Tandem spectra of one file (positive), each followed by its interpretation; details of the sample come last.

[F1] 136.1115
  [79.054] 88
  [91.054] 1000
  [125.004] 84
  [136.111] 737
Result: The ion is C9H14N+. RT = 0.7 min.
Assigned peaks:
  79.054 C6H7+
  91.054 C7H7+
  136.111 precursor

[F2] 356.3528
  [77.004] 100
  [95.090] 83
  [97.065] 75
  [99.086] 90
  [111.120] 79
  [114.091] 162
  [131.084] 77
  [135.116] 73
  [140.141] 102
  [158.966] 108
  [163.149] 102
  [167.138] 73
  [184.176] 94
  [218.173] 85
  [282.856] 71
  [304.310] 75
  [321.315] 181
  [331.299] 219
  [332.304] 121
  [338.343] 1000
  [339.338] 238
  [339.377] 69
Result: The ion is C22H46NO2+. RT = 6.1 min.
Assigned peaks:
  97.065 C6H9O+
  114.091 C6H12NO+
  135.116 C10H15+
  321.315 C22H41O+
  338.343 C22H44NO+

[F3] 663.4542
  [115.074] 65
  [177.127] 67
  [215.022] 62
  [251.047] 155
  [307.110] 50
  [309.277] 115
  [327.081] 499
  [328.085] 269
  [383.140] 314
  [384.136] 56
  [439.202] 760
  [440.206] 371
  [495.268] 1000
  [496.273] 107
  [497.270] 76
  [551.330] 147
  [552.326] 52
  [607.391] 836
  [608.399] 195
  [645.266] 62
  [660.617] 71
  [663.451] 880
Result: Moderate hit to Tris(2,4-di-tert-butylphenyl)phosphate, CC(C)(C)c1ccc(OP(=O)(Oc2ccc(C(C)(C)C)cc2C(C)(C)C)Oc2ccc(C(C)(C)C)cc2C(C)(C)C)c(C(C)(C)C)c1; C42H63O4P as [M+H]+. The formula is firmer than the structure. RT = 9.5 min.
Assigned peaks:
  328.085 C18H17O4P+•
  383.140 C22H24O4P+
  439.202 C26H32O4P+
  495.268 C30H40O4P+
  551.330 C34H48O4P+
  607.391 C38H56O4P+
  608.399 C38H57O4P+•
  663.451 precursor

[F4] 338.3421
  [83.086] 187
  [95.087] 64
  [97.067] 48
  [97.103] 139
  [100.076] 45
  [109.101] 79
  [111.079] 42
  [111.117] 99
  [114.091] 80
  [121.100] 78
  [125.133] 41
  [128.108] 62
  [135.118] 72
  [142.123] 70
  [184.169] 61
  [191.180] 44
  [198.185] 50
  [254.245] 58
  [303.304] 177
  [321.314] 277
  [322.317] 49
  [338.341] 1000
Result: Ion C22H44NO+, likely [M+H]+ of C22H43NO; structure open. Likely class: Fatty Acyls. RT = 7.7 min.
Assigned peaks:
  83.086 C6H11+
  100.076 C5H10NO+
  109.101 C8H13+
  111.079 C7H11O+
  111.117 C8H15+
  114.091 C6H12NO+
  121.100 C9H13+
  125.133 C9H17+
  128.108 C7H14NO+
  135.118 C10H15+
  142.123 C8H16NO+
  184.169 C11H22NO+
  198.185 C12H24NO+
  303.304 C22H39+
  321.314 C22H41O+
  338.341 precursor

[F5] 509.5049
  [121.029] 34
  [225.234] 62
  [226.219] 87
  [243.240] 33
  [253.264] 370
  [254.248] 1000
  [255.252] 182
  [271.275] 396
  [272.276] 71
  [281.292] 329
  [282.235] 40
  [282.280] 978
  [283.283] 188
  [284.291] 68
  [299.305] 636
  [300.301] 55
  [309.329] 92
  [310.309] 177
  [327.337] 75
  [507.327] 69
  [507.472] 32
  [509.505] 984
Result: Ion C32H65N2O2+, likely [M+H]+ of C32H64N2O2; structure open. RT = 9.0 min.
Assigned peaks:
  253.264 C16H33N2+
  254.248 C16H32NO+
  271.275 C16H35N2O+
  282.280 C18H36NO+
  299.305 C18H39N2O+
  310.309 C20H40NO+
  327.337 C20H43N2O+
  509.505 precursor
Chance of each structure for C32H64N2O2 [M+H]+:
  N-[2-(tetradecanoylamino)ethyl]hexadecanamide, CCCCCCCCCCCCCCCC(=O)NCCNC(=O)CCCCCCCCCCCCC: 0.50
  none of these: 0.50

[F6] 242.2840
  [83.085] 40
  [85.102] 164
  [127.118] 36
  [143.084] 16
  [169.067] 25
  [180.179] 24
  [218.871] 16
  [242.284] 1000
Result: The ion is C16H36N+. RT = 6.8 min.
Assigned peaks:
  83.085 C6H11+
  85.102 C6H13+
  242.284 precursor

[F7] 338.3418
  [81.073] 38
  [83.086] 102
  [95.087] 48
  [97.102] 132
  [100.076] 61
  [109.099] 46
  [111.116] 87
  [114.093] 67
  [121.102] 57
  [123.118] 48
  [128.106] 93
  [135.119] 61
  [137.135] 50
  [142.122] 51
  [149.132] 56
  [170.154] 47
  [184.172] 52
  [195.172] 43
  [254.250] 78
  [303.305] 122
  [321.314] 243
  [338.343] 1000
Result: Ion C22H44NO+, likely [M+H]+ of C22H43NO; structure open. Likely class: Fatty Acyls. RT = 7.7 min.
Assigned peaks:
  83.086 C6H11+
  97.102 C7H13+
  100.076 C5H10NO+
  111.116 C8H15+
  123.118 C9H15+
  142.122 C8H16NO+
  149.132 C11H17+
  170.154 C10H20NO+
  303.305 C22H39+
  321.314 C22H41O+
  338.343 precursor

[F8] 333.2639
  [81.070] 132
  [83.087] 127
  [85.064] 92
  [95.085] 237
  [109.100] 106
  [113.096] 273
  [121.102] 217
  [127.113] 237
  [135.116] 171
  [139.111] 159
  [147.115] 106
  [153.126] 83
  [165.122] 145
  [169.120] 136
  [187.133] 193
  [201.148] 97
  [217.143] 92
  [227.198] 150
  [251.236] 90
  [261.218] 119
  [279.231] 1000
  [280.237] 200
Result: Ion C18H37O5+, likely [M+H]+ of C18H36O5; structure open. RT = 3.6 min.
Assigned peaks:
  81.070 C6H9+
  85.064 C5H9O+
  95.085 C7H11+
  109.100 C8H13+
  113.096 C7H13O+
  121.102 C9H13+
  127.113 C8H15O+
  135.116 C10H15+
  139.111 C9H15O+
  187.133 C10H19O3+
  201.148 C11H21O3+
  217.143 C11H21O4+
  251.236 C17H31O+
  279.231 C18H31O2+
Chance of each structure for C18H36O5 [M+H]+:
  10,11,12-trihydroxyoctadecanoic acid, CCCCCCC(O)C(O)C(O)CCCCCCCCC(=O)O: 0.09
  9,11,12-trihydroxyoctadecanoic acid, CCCCCCC(O)C(O)CC(O)CCCCCCCC(=O)O: 0.04
  9,10,12-trihydroxyoctadecanoic acid, CCCCCCC(O)CC(O)C(O)CCCCCCCC(=O)O: 0.04
  Isophloionolic acid, O=C(O)CCCCCCCC(O)C(O)CCCCCCCCO: 0.03
  none of these: 0.80

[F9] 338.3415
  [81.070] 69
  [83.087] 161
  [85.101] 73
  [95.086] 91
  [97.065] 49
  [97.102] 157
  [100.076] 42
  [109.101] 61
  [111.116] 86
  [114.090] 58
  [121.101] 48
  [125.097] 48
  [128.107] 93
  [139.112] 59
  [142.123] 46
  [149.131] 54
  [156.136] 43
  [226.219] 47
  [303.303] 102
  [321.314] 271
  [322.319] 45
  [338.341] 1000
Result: Ion C22H44NO+, likely [M+H]+ of C22H43NO; structure open. RT = 7.7 min.
Assigned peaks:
  81.070 C6H9+
  85.101 C6H13+
  95.086 C7H11+
  97.065 C6H9O+
  97.102 C7H13+
  100.076 C5H10NO+
  109.101 C8H13+
  111.116 C8H15+
  121.101 C9H13+
  125.097 C8H13O+
  128.107 C7H14NO+
  139.112 C9H15O+
  142.123 C8H16NO+
  303.303 C22H39+
  321.314 C22H41O+
  338.341 precursor

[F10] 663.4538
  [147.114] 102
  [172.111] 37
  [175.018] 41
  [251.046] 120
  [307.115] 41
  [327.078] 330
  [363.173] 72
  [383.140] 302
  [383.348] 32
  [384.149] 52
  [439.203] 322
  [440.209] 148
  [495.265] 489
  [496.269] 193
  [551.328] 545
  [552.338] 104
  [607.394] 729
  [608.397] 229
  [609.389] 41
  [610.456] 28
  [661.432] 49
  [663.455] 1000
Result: Level 3: C42H63O4P | [M+H]+ | Tris(2,4-di-tert-butylphenyl)phosphate or isomer | CC(C)(C)c1ccc(OP(=O)(Oc2ccc(C(C)(C)C)cc2C(C)(C)C)Oc2ccc(C(C)(C)C)cc2C(C)(C)C)c(C(C)(C)C)c1. RT = 9.5 min.
Assigned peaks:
  383.140 C22H24O4P+
  439.203 C26H32O4P+
  440.209 C26H33O4P+•
  495.265 C30H40O4P+
  551.328 C34H48O4P+
  552.338 C34H49O4P+•
  607.394 C38H56O4P+
  663.455 precursor

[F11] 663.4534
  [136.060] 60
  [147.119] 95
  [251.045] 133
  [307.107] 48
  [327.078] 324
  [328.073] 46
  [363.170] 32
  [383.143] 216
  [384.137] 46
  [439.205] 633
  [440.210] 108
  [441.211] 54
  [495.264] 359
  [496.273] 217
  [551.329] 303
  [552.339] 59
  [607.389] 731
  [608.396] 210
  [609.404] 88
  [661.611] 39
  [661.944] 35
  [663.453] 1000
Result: [M+H]+ of C42H63O4P. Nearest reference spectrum Tris(2,4-di-tert-butylphenyl)phosphate, CC(C)(C)c1ccc(OP(=O)(Oc2ccc(C(C)(C)C)cc2C(C)(C)C)Oc2ccc(C(C)(C)C)cc2C(C)(C)C)c(C(C)(C)C)c1; the fit is partial, so an isomer is as likely. RT = 9.5 min.
Assigned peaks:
  439.205 C26H32O4P+
  495.264 C30H40O4P+
  496.273 C30H41O4P+•
  551.329 C34H48O4P+
  607.389 C38H56O4P+
  608.396 C38H57O4P+•
  609.404 C38H58O4P+
  663.453 precursor

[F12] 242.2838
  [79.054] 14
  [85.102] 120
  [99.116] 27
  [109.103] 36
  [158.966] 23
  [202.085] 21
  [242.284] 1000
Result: The ion is C16H36N+. RT = 11.8 min.
Assigned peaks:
  85.102 C6H13+
  99.116 C7H15+
  242.284 precursor

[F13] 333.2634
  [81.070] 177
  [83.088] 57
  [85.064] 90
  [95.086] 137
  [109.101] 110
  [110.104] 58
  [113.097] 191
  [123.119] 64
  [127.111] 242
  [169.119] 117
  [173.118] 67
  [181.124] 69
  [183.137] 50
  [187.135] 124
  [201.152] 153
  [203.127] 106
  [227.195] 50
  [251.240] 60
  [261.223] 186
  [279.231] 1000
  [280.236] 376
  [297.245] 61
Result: Ion C18H37O5+, likely [M+H]+ of C18H36O5; structure open. Likely class: Fatty Acyls. RT = 3.6 min.
Assigned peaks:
  81.070 C6H9+
  85.064 C5H9O+
  95.086 C7H11+
  109.101 C8H13+
  113.097 C7H13O+
  127.111 C8H15O+
  183.137 C11H19O2+
  203.127 C10H19O4+
  261.223 C18H29O+
  279.231 C18H31O2+
Chance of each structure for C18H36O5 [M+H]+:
  10,11,12-trihydroxyoctadecanoic acid, CCCCCCC(O)C(O)C(O)CCCCCCCCC(=O)O: 0.09
  9,11,12-trihydroxyoctadecanoic acid, CCCCCCC(O)C(O)CC(O)CCCCCCCC(=O)O: 0.04
  9,10,12-trihydroxyoctadecanoic acid, CCCCCCC(O)CC(O)C(O)CCCCCCCC(=O)O: 0.04
  Isophloionolic acid, O=C(O)CCCCCCCC(O)C(O)CCCCCCCCO: 0.03
  none of these: 0.80

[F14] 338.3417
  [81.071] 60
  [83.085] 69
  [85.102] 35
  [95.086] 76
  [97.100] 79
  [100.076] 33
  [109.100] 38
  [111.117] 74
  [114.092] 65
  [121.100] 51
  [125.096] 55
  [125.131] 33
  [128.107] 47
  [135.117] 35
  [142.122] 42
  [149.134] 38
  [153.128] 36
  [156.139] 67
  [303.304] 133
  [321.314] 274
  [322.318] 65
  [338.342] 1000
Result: Ion C22H44NO+, likely [M+H]+ of C22H43NO; structure open. Likely class: Fatty Acyls. RT = 7.7 min.
Assigned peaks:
  81.071 C6H9+
  83.085 C6H11+
  85.102 C6H13+
  95.086 C7H11+
  97.100 C7H13+
  100.076 C5H10NO+
  109.100 C8H13+
  111.117 C8H15+
  114.092 C6H12NO+
  125.096 C8H13O+
  128.107 C7H14NO+
  135.117 C10H15+
  142.122 C8H16NO+
  303.304 C22H39+
  321.314 C22H41O+
  338.342 precursor

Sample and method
MS platform: maXis
Method: RP C18 LC-MS/MS positive, maXis qTOF
Run type: blank
Study: AMG 500 antibiotics 09222016
Keywords: Fecal, American Gut, antibiotic
Accession: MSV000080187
